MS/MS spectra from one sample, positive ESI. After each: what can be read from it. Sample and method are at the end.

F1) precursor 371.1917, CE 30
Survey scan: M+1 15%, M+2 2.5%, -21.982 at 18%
strong (>30%): 371.1913 [C14H28N4NaO6+ precursor] 311.1588 [C13H24N2NaO5+ loss of CH4N2O]
medium (5-30%): 268.1531 [C12H23NNaO4+]
Best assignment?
Ion formula C14H28N4NaO6+; adduct and structure open. Elutes at 0.4 min.

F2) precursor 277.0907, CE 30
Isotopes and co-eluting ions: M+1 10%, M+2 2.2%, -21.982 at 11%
strong (>30%): 277.0904 [C9H18NaO8+ precursor]
weak (<5%): 185.0430 [C6H10NaO5+ loss of C3H8O3] 115.0367 [C3H8NaO3+]
Identity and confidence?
C9H18NaO8+; most likely C9H18O8 as [M+Na]+. No structure assigned. Class: Glycerolipids. Elutes at 0.4 min.
Candidates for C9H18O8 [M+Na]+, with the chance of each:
  0.43 OCC(O)COC1OC(CO)C(O)C(O)C1O
  0.29 2-(alpha-galactosyl)glycerol, OCC(CO)OC1OC(CO)C(O)C(O)C1O
  0.28 other

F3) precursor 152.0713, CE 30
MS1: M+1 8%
strong (>30%): 152.0712 [C8H10NO2+ precursor] 110.0604 [C6H8NO+ loss of C2H2O]
Annotation?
Ion formula C8H10NO2+; adduct and structure open. Possibly formed in the source. Elutes at 0.4 min.

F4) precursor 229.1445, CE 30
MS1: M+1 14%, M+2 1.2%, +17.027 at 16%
strong (>30%): 109.1016 [C8H13+] 229.1440 [C12H21O4+ precursor] 173.1178 [C9H17O3+ loss of C3H4O]
medium (5-30%): 155.1073 [C9H15O2+ loss of C3H6O2] 119.0859 [C9H11+] 81.0701 [C6H9+] 83.0858 [C6H11+] 137.0966 [C9H13O+ loss of C3H8O3] 95.0859 [C7H11+]
What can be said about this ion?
C12H21O4+; most likely C12H20O4 as [M+H]+. No structure assigned. Elutes at 0.4 min.

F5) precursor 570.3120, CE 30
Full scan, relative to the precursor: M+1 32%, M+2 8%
strong (>30%): 570.3113 [C29H48NO8S+ precursor] 510.2903 [C27H44NO6S+ loss of C2H4O2] 412.3226 [C27H42NO2+]
medium (5-30%): 255.2113 [C19H27+] 430.3346 394.3118 [C27H40NO+] 353.1800 [C19H29O4S+] 472.3439 [C29H46NO4+ loss of H2O4S] 463.2515 492.2807 [C27H42NO5S+ loss of C2H6O3] 365.2855 [C26H37O+] 161.1330 [C12H17+] 454.3315 [C26H46O6+•] 552.3032 70.0653 [C4H8N+] 490.3539 [C29H48NO5+ loss of SO3] 121.0653 [C8H9O+] 161.0963 [C11H13O+]
Annotation?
C29H48NO8S+; most likely C29H47NO8S as [M+H]+. No structure assigned. Class: Steroids and steroid derivatives. Elutes at 0.5 min.

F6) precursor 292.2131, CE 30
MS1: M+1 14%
strong (>30%): 274.2014 [C14H28NO4+ loss of H2O] 81.0334 [C5H5O+]
medium (5-30%): 274.1109 202.8127 154.1196
Annotation?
Ion formula C14H30NO5+; adduct and structure open. Elutes at 0.5 min.

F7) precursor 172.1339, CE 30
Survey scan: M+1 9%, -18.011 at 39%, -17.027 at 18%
strong (>30%): 109.1015 [C8H13+ loss of CH5NO2] 154.1232 [C9H16NO+ loss of H2O]
medium (5-30%): 172.1339 [C9H18NO2+ precursor] 119.0860 [C9H11+ loss of 2 H2O + NH3] 137.0966 [C9H13O+ loss of H2O + NH3] 155.1074 [C9H15O2+ loss of NH3] 95.0858 [C7H11+ loss of C2H7NO2] 83.0857 [C6H11+ loss of C3H7NO2]
weak (<5%): 81.0701 [C6H9+ loss of C3H9NO2] 70.0652 111.0807 [C7H11O+ loss of C2H7NO]
Identity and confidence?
Ion formula C9H18NO2+; adduct and structure open. Elutes at 0.5 min.

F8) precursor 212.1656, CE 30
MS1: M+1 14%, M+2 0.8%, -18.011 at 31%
strong (>30%): 212.1652 [C12H22NO2+ precursor] 166.1596 [C11H20N+ loss of CH2O2] 149.1330 [C11H17+ loss of CH5NO2]
medium (5-30%): 83.0858 [C6H11+] 167.1435 [C11H19O+ loss of CH3NO] 81.0702 [C6H9+] 93.0702 [C7H9+] 184.1703 [C11H22NO+ loss of CO] 107.0858 [C8H11+] 111.0808 [C7H11O+] 121.1015 [C9H13+ loss of C3H9NO2] 97.0653 [C6H9O+] 95.0859 [C7H11+] 159.1173 [C12H15+ loss of 2 H2O + NH3] 114.0918 [C6H12NO+ loss of C6H10O] 141.0013 100.0761 [C5H10NO+]
weak (<5%): 109.1014 [C8H13+] 177.1281 [C12H17O+ loss of H2O + NH3] 194.1549 [C12H20NO+ loss of H2O] 97.1016 [C7H13+] 125.1332 [C9H17+ loss of C3H5NO2] 70.0653 [C4H8N+] 79.0543 [C6H7+] 128.1073 [C7H14NO+ loss of C5H8O] 135.1175 [C10H15+ loss of C2H7NO2] 95.0493 [C6H7O+] 86.0601 [C4H8NO+]
What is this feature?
Ion formula C12H22NO2+; adduct and structure open. Elutes at 0.5 min.

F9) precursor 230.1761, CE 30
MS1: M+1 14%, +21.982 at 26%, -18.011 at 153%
strong (>30%): 212.1654 [C12H22NO2+ loss of H2O]
medium (5-30%): 166.1596 [C11H20N+ loss of CH2O2 + H2O] 149.1331 [C11H17+ loss of CH7NO3] 167.1438 [C11H19O+ loss of CH5NO2] 184.1702 [C11H22NO+ loss of CH2O2] 83.0858 [C6H11+]
Annotation?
C12H24NO3+; most likely C12H23NO3 as [M+H]+. No structure assigned. Elutes at 0.5 min.
Candidates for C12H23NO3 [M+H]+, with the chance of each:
  0.21 12-amino-12-oxododecanoic acid, NC(=O)CCCCCCCCCCC(=O)O (in silico)
  0.79 other

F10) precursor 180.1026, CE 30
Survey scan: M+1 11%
strong (>30%): 180.1025 [C10H14NO2+ precursor]
medium (5-30%): 138.0918 [C8H12NO+ loss of C2H2O] 110.0605 [C6H8NO+ loss of C4H6O]
weak (<5%): 152.0712 [C8H10NO2+ loss of C2H4] 162.0920 [C10H12NO+ loss of H2O]
What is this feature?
Ion formula C10H14NO2+; adduct and structure open. Possibly formed in the source. Elutes at 0.5 min.

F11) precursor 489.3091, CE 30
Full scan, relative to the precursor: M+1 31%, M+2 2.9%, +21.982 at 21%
strong (>30%): 243.1713 [C12H23N2O3+] 70.0654 [C4H8N+]
medium (5-30%): 120.0812 [C8H10N+] 219.1502 [C13H19N2O+] 72.0810 [C4H10N+] 146.1181 [C7H16NO2+]
Annotation?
Ion formula C26H41N4O5+; adduct and structure open. Class: Polypeptides. Elutes at 0.5 min.

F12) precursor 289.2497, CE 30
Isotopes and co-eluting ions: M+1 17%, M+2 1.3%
strong (>30%): 226.1809 [C13H24NO2+ loss of C2H9NO]
medium (5-30%): 244.1919 [C13H26NO3+ loss of C2H7N] 180.1754 [C12H22N+]
What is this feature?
Tentative composition C15H33N2O3+. Elutes at 0.5 min.

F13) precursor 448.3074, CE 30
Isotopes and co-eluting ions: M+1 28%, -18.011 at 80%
strong (>30%): 412.2859 [C26H38NO3+ loss of 2 H2O] 337.2537 [C24H33O+] 319.2432 [C24H31+]
medium (5-30%): 209.1333 [C16H17+] 76.0396 [C2H6NO2+] 227.1439 [C16H19O+] 430.2970 [C26H40NO4+ loss of H2O] 158.0818 [C7H12NO3+] 213.1644 [C16H21+] 199.1490 [C15H19+] 227.1804 [C17H23+] 211.1488 [C16H19+] 159.1175 [C12H15+] 241.1952 [C18H25+]
weak (<5%): 225.1640 [C17H21+] 95.0858 [C7H11+] 147.1174 [C11H15+] 185.1332 [C14H17+]
Best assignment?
Ion formula C26H42NO5+; adduct and structure open. Class: Steroids and steroid derivatives. Elutes at 0.5 min.

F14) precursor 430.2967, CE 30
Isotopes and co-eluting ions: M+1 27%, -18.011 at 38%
strong (>30%): 412.2859 [C26H38NO3+ loss of H2O] 337.2537 [C24H33O+ loss of C2H7NO3]
medium (5-30%): 319.2433 [C24H31+] 430.2968 [C26H40NO4+ precursor] 209.1334 [C16H17+] 76.0395 [C2H6NO2+] 227.1437 [C16H19O+] 158.0817 [C7H12NO3+] 213.1645 [C16H21+] 199.1486 [C15H19+] 227.1803 [C17H23+] 159.1175 [C12H15+] 211.1491 [C16H19+] 225.1646 [C17H21+] 241.1955 [C18H25+]
weak (<5%): 107.0860 [C8H11+]
Best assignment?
Ion formula C26H40NO4+; adduct and structure open. Class: Steroids and steroid derivatives. Elutes at 0.5 min.

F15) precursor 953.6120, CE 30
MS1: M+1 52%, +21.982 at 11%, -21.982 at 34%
strong (>30%): 488.2997 [C26H43NNaO6+]
Annotation?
Ion formula C52H86N2NaO12+; adduct and structure open. Class: Steroids and steroid derivatives. Elutes at 0.5 min.

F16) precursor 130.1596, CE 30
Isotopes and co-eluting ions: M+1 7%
strong (>30%): 130.1595 [C8H20N+ precursor] 88.1124 [C5H14N+ loss of C3H6]
medium (5-30%): 74.0966 [C4H12N+ loss of C4H8]
Which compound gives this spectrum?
Ion formula C8H20N+; adduct and structure open. Class: Organonitrogen compounds. Elutes at 0.5 min.

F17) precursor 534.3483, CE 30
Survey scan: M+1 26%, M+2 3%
strong (>30%): 463.2893 [C27H43O4S+ loss of H9NO3] 383.3317 401.3427 481.2996 [C27H45O5S+ loss of 2 H2O + NH3]
medium (5-30%): 365.3228
weak (<5%): 227.1794 [C17H23+] 213.1637 [C16H21+]
What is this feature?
C27H52NO7S+; most likely C27H48O7S as [M+NH4]+. No structure assigned. Elutes at 0.6 min.

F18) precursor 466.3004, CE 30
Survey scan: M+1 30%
strong (>30%): 466.3002 [C26H44NO4S+ precursor] 126.0225 [C2H8NO3S+] 341.2849 [C24H37O+]
medium (5-30%): 323.2747 [C24H35+] 149.1333 [C11H17+] 135.1176 [C10H15+] 412.2874 208.0645 [C7H14NO4S+] 121.1017 [C9H13+] 95.0857 [C7H11+] 109.1016 [C8H13+] 177.1279 [C12H17O+] 107.0857 [C8H11+] 196.8604 337.2533 [C24H33O+] 163.1489 [C12H19+] 81.0704 [C6H9+] 147.1170 [C11H15+]
weak (<5%): 276.1271 [C12H22NO4S+] 217.1959 [C16H25+] 203.1803 [C15H23+] 161.1331 [C12H17+] 189.1649 [C14H21+] 304.1608 191.1435 [C13H19O+] 93.0702 [C7H9+] 177.1645 [C13H21+] 290.1433 [C13H24NO4S+]
Annotation?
Ion formula C26H44NO4S+; adduct and structure open. Class: Steroids and steroid derivatives. Elutes at 0.6 min.

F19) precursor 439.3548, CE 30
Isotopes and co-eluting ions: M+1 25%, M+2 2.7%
strong (>30%): 196.1703 [C12H22NO+] 210.1862 [C13H24NO+] 213.1972 [C12H25N2O+]
medium (5-30%): 227.2121 [C13H27N2O+] 439.3534 [C25H47N2O4+ precursor] 421.3438 [C25H45N2O3+ loss of H2O] 422.3266 403.3368 404.3151
Identity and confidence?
Ion formula C25H47N2O4+; adduct and structure open. Elutes at 0.6 min.

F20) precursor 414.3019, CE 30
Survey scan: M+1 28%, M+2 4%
strong (>30%): 414.3016 [C26H40NO3+ precursor] 339.2693 [C24H35O+ loss of C2H5NO2] 76.0396 [C2H6NO2+]
medium (5-30%): 321.2587 [C24H33+ loss of C2H7NO3] 201.1645 [C15H21+] 215.1802 [C16H23+] 158.0817 [C7H12NO3+] 175.1487 [C13H19+] 161.1330 [C12H17+] 135.1173 [C10H15+] 147.1172 [C11H15+] 189.1643 [C14H21+] 107.0858 [C8H11+] 149.1330 [C11H17+] 81.0702 [C6H9+] 121.1016 [C9H13+] 95.0858 [C7H11+] 133.1016 [C10H13+] 177.1280 [C12H17O+] 159.1173 [C12H15+] 109.1015 [C8H13+] 119.0859 [C9H11+] 211.1489 [C16H19+] 238.1447 [C13H20NO3+] 145.1017 [C11H13+] 163.1122 [C11H15O+] 187.1488 [C14H19+] 93.0702 [C7H9+]
What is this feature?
Ion formula C26H40NO3+; adduct and structure open. Class: Steroids and steroid derivatives. Possibly formed in the source. Elutes at 0.6 min.

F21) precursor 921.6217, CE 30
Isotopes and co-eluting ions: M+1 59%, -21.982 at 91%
strong (>30%): 472.3050 [C26H43NNaO5+]
Annotation?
Ion formula C52H86N2NaO10+; adduct and structure open. Elutes at 0.6 min.

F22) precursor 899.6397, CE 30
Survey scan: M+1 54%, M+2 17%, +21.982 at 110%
strong (>30%): 414.3015 [C26H40NO3+]
medium (5-30%): 432.3120 [C26H42NO4+] 339.2696 [C24H35O+] 321.2590 [C24H33+] 201.1642 [C15H21+] 76.0395 [C2H6NO2+]
weak (<5%): 158.0817 [C7H12NO3+] 215.1803 [C16H23+]
What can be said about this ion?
Ion formula C52H87N2O10+; adduct and structure open. Elutes at 0.6 min.
Candidates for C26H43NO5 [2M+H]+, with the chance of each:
  0.30 glycodeoxycholic acid, CC(CCC(=O)NCC(=O)O)C1CCC2C3CCC4CC(O)CCC4(C)C3CC(O)C12C
  0.29 Glycoursodeoxycholic acid, CC(CCC(=O)NCC(=O)O)C1CCC2C3C(O)CC4CC(O)CCC4(C)C3CCC12C
  0.04 Glycohyodeoxycholic acid, CC(CCC(=O)NCC(=O)O)C1CCC2C3CC(O)C4CC(O)CCC4(C)C3CCC12C
  0.37 other

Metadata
Sample origin: Homo sapiens
Instrument: Thermo Q Exactive Plus Orbitrap
Study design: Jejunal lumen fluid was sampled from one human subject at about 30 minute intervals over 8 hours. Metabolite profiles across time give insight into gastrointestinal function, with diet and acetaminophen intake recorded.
Sample: material: jejunum lumen supernatant; time: time point 8; method: CSH, positive mode; factor: Time point 8
Title: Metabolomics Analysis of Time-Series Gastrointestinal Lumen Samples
